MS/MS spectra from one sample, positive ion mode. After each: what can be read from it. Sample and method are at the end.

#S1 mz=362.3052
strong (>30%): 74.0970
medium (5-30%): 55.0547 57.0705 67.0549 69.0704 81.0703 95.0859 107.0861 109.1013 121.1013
Composition C23H40NO2+; not identified further. (p = 1.00). Eluted at 9.3 min.
Assigned peaks: m/z 55.0547 C4H7+ | m/z 57.0705 C4H9+ | m/z 67.0549 C5H7+ | m/z 69.0704 C5H9+ | m/z 81.0703 C6H9+ | m/z 95.0859 C7H11+ | m/z 107.0861 C8H11+ | m/z 109.1013 C8H13+

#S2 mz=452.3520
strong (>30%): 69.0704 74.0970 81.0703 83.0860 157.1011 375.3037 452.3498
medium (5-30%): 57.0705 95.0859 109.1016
Composition C30H46NO2+; not identified further. Another ion of the same compound would help confirm this. (p = 0.97). Eluted at 9.3 min.
Assigned peaks: m/z 57.0705 C4H9+ | m/z 69.0704 C5H9+ | m/z 74.0970 C4H12N+ | m/z 81.0703 C6H9+ | m/z 83.0860 C6H11+ | m/z 95.0859 C7H11+ | m/z 109.1016 C8H13+ | m/z 157.1011 C12H13+ | m/z 375.3037 C28H39+ (loss of C2H7NO2) | m/z 452.3498 precursor

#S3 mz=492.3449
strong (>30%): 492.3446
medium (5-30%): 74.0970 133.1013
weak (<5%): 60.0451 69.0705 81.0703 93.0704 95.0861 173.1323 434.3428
Composition C30H47NNaO3+; not identified further. Another ion of the same compound would help confirm this. (p = 0.97). Eluted at 9.4 min.
Assigned peaks: m/z 60.0451 C2H6NO+ | m/z 69.0705 C5H9+ | m/z 74.0970 C4H12N+ | m/z 81.0703 C6H9+ | m/z 93.0704 C7H9+ | m/z 95.0861 C7H11+ | m/z 434.3428 C30H44NO+ (loss of H3NaO2) | m/z 492.3446 precursor

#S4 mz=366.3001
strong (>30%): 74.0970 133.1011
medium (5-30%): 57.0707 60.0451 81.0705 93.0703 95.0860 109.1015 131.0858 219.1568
Composition C22H40NO3+; not identified further. (p = 0.96). Eluted at 9.3 min.
Assigned peaks: m/z 57.0707 C4H9+ | m/z 81.0705 C6H9+ | m/z 93.0703 C7H9+ | m/z 95.0860 C7H11+ | m/z 109.1015 C8H13+

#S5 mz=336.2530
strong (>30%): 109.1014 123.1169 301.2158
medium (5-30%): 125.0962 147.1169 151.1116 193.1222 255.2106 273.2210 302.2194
Composition C20H34NO3+; not identified further. (p = 1.00). Eluted at 9.3 min.
Assigned peaks: m/z 109.1014 C8H13+ | m/z 125.0962 C8H13O+ | m/z 151.1116 C10H15O+ (loss of C10H19NO2) | m/z 193.1222 C12H17O2+ (loss of C8H17NO) | m/z 255.2106 C19H27+ (loss of CH7NO3) | m/z 273.2210 C19H29O+ (loss of CH5NO2) | m/z 301.2158 C20H29O2+ (loss of H2O + NH3)

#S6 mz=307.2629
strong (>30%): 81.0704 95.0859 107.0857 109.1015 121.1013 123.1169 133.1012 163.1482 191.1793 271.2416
Composition C20H35O2+; not identified further. (p = 1.00). Eluted at 9.5 min.
Assigned peaks: m/z 81.0704 C6H9+ | m/z 95.0859 C7H11+ | m/z 107.0857 C8H11+ | m/z 109.1015 C8H13+ (loss of C12H22O2) | m/z 163.1482 C12H19+ (loss of C8H16O2) | m/z 191.1793 C14H23+ (loss of C6H12O2) | m/z 271.2416 C20H31+ (loss of 2 H2O)

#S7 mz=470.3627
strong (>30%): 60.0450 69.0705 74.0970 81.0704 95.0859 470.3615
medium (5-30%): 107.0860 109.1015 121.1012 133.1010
Composition C30H48NO3+; not identified further. (p = 0.99). Eluted at 9.3 min.
Assigned peaks: m/z 60.0450 C2H6NO+ | m/z 69.0705 C5H9+ | m/z 74.0970 C4H12N+ | m/z 81.0704 C6H9+ | m/z 95.0859 C7H11+ | m/z 107.0860 C8H11+ | m/z 109.1015 C8H13+ | m/z 470.3615 precursor

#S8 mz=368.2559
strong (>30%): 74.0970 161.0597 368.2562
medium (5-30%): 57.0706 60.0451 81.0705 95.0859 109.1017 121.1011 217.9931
Composition C22H35NNaO2+; not identified further. Class: Prenol lipids. Another ion of the same compound would help confirm this. (p = 0.97). Eluted at 9.2 min.
Assigned peaks: m/z 57.0706 C4H9+ | m/z 60.0451 C2H6NO+ | m/z 74.0970 C4H12N+ | m/z 81.0705 C6H9+ | m/z 95.0859 C7H11+ | m/z 109.1017 C8H13+ | m/z 161.0597 C10H9O2+ | m/z 368.2562 precursor

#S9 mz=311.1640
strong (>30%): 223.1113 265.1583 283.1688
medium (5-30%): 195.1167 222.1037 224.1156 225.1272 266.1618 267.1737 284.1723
Composition C20H23O3+; not identified further. (p = 0.97). Eluted at 9.1 min.
Assigned peaks: m/z 195.1167 C15H15+ (loss of C5H8O3) | m/z 222.1037 C16H14O+• | m/z 223.1113 C16H15O+ (loss of C4H8O2) | m/z 225.1272 C16H17O+ (loss of C4H6O2) | m/z 265.1583 C19H21O+ (loss of CH2O2) | m/z 267.1737 C19H23O+ (loss of CO2) | m/z 283.1688 C19H23O2+ (loss of CO)

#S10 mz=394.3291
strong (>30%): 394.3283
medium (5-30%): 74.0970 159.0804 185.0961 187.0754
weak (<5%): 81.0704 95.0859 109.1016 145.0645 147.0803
Composition C22H45NNaO3+; not identified further. Another ion of the same compound would help confirm this. (p = 0.93). Eluted at 9.2 min.
Assigned peaks: m/z 74.0970 C4H12N+ | m/z 81.0704 C6H9+ | m/z 95.0859 C7H11+ | m/z 109.1016 C8H13+ | m/z 394.3283 precursor

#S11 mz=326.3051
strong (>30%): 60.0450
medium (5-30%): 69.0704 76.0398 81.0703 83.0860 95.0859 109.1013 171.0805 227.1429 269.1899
Composition C20H40NO2+; not identified further. (p = 0.99). Eluted at 9.5 min.
Assigned peaks: m/z 60.0450 C2H6NO+ | m/z 69.0704 C5H9+ | m/z 76.0398 C2H6NO2+ | m/z 81.0703 C6H9+ | m/z 83.0860 C6H11+ | m/z 95.0859 C7H11+ | m/z 109.1013 C8H13+

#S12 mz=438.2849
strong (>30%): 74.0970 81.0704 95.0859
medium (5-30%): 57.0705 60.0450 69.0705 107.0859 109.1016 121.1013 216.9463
Composition C24H40NO6+; not identified further. (p = 0.99). Eluted at 9.1 min.
Assigned peaks: m/z 57.0705 C4H9+ | m/z 69.0705 C5H9+ | m/z 81.0704 C6H9+ | m/z 95.0859 C7H11+ | m/z 107.0859 C8H11+ | m/z 109.1016 C8H13+

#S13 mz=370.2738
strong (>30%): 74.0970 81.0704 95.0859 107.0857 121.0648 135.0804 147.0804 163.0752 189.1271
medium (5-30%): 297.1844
Composition C24H36NO2+; not identified further. (p = 0.98). Eluted at 9.4 min.
Assigned peaks: m/z 74.0970 C4H12N+ | m/z 81.0704 C6H9+ | m/z 95.0859 C7H11+ | m/z 107.0857 C8H11+ | m/z 121.0648 C8H9O+ | m/z 135.0804 C9H11O+ | m/z 147.0804 C10H11O+ | m/z 163.0752 C10H11O2+ | m/z 189.1271 C13H17O+ (loss of C11H19NO) | m/z 297.1844 C20H25O2+ (loss of C4H11N)

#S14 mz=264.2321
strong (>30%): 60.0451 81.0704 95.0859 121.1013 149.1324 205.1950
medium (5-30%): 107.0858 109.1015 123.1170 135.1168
Composition C17H30NO+; not identified further. Class: Prenol lipids. (p = 1.00). Eluted at 9.3 min.
Candidates for C17H29NO [M+H]+, with the chance of each: CC(=O)NC1(C)CCC(C(C)=CC=CC(C)C)CC1 (0.16) | CC(=O)NC(C)(CCC=C(C)C)C1CC=C(C)CC1 (in silico) (0.06) | CC(=O)NC12CCCC(C)(CCC3C1CC3(C)C)C2 (0.04) | other (0.74)
Assigned peaks: m/z 60.0451 C2H6NO+ | m/z 81.0704 C6H9+ (loss of C11H21NO) | m/z 95.0859 C7H11+ (loss of C10H19NO) | m/z 107.0858 C8H11+ (loss of C9H19NO) | m/z 109.1015 C8H13+ (loss of C9H17NO) | m/z 149.1324 C11H17+ (loss of C6H13NO) | m/z 205.1950 C15H25+ (loss of C2H5NO)

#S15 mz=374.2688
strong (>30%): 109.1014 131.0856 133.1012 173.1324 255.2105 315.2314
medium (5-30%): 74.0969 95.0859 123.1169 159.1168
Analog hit: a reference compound | C=CC1(C)C=C2C(O)CC3C(C)(C(=O)O)CCCC3(C)C2CC1 | [M+CH3CN+H]+ | delta +14.0157 | +CH2. Ion C23H36NO3+, neutral C21H32O3. The link is tentative. Eluted at 9.2 min.
Assigned peaks: m/z 95.0859 C7H11+ | m/z 109.1014 C8H13+ | m/z 255.2105 C19H27+ (loss of C4H9NO3) | m/z 315.2314 C21H31O2+ (loss of C2H5NO)

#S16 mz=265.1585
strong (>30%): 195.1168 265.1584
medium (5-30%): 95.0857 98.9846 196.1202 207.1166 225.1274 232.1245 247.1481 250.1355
Composition C19H21O+; not identified further. (p = 0.99). Eluted at 9.4 min.
Assigned peaks: m/z 95.0857 C7H11+ (loss of C12H10O) | m/z 195.1168 C15H15+ (loss of C4H6O) | m/z 207.1166 C16H15+ (loss of C3H6O) | m/z 225.1274 C16H17O+ (loss of C3H4) | m/z 232.1245 C18H16+• | m/z 247.1481 C19H19+ (loss of H2O) | m/z 250.1355 C18H18O+• | m/z 265.1584 precursor

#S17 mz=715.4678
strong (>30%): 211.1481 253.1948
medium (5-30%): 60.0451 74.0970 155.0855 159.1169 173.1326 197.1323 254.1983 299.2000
Composition C44H63N2O6+; not identified further. (p = 0.93). Eluted at 9.1 min.
Candidates for C22H31NO3 [2M+H]+, with the chance of each: CC(=O)NC1CC2C(C)(C(=O)O)CCCC2(C)c2ccc(C(C)C)cc21 (in silico) (0.21) | other (0.79)
Assigned peaks: m/z 60.0451 C2H6NO+ | m/z 74.0970 C4H12N+ | m/z 155.0855 C12H11+ | m/z 197.1323 C15H17+ | m/z 211.1481 C16H19+ | m/z 253.1948 C19H25+ | m/z 299.2000 C20H27O2+

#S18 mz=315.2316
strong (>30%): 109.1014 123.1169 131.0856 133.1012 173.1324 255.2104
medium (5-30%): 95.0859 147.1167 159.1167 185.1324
Composition C21H31O2+; not identified further. Class: Prenol lipids. (p = 1.00). Eluted at 9.1 min.
Assigned peaks: m/z 95.0859 C7H11+ | m/z 109.1014 C8H13+ | m/z 185.1324 C14H17+ (loss of C7H14O2) | m/z 255.2104 C19H27+ (loss of C2H4O2)

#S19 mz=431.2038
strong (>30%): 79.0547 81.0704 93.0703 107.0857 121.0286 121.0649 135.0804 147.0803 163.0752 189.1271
Likely formula C22H32O7 ([M+Na]+, ion C22H32NaO7+). (p = 0.93). Eluted at 9.4 min.
Assigned peaks: m/z 79.0547 C6H7+ | m/z 81.0704 C6H9+ | m/z 93.0703 C7H9+ | m/z 107.0857 C8H11+ | m/z 121.0286 C7H5O2+ | m/z 121.0649 C8H9O+ | m/z 135.0804 C9H11O+ | m/z 147.0803 C10H11O+ | m/z 163.0752 C10H11O2+ | m/z 189.1271 C13H17O+

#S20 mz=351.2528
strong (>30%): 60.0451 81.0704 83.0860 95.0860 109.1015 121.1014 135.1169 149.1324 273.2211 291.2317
Likely formula C21H34O4 ([M+H]+, ion C21H35O4+). Class: Prenol lipids. (p = 0.96). Eluted at 9.5 min.
Assigned peaks: m/z 81.0704 C6H9+ | m/z 83.0860 C6H11+ | m/z 95.0860 C7H11+ | m/z 109.1015 C8H13+ | m/z 149.1324 C11H17+ | m/z 273.2211 C19H29O+ (loss of C2H6O3) | m/z 291.2317 C19H31O2+ (loss of C2H4O2)

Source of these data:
Source given for the study: environmental samples
Mass spectrometer: Q Exactive HF
Preparation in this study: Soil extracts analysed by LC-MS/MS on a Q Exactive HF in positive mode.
Sample metadata: setting: forest; material: forest soil; method: positive mode LC-MS/MS, Q Exactive HF
Title: Tuebingen Forest Soil Meta-Metabolome
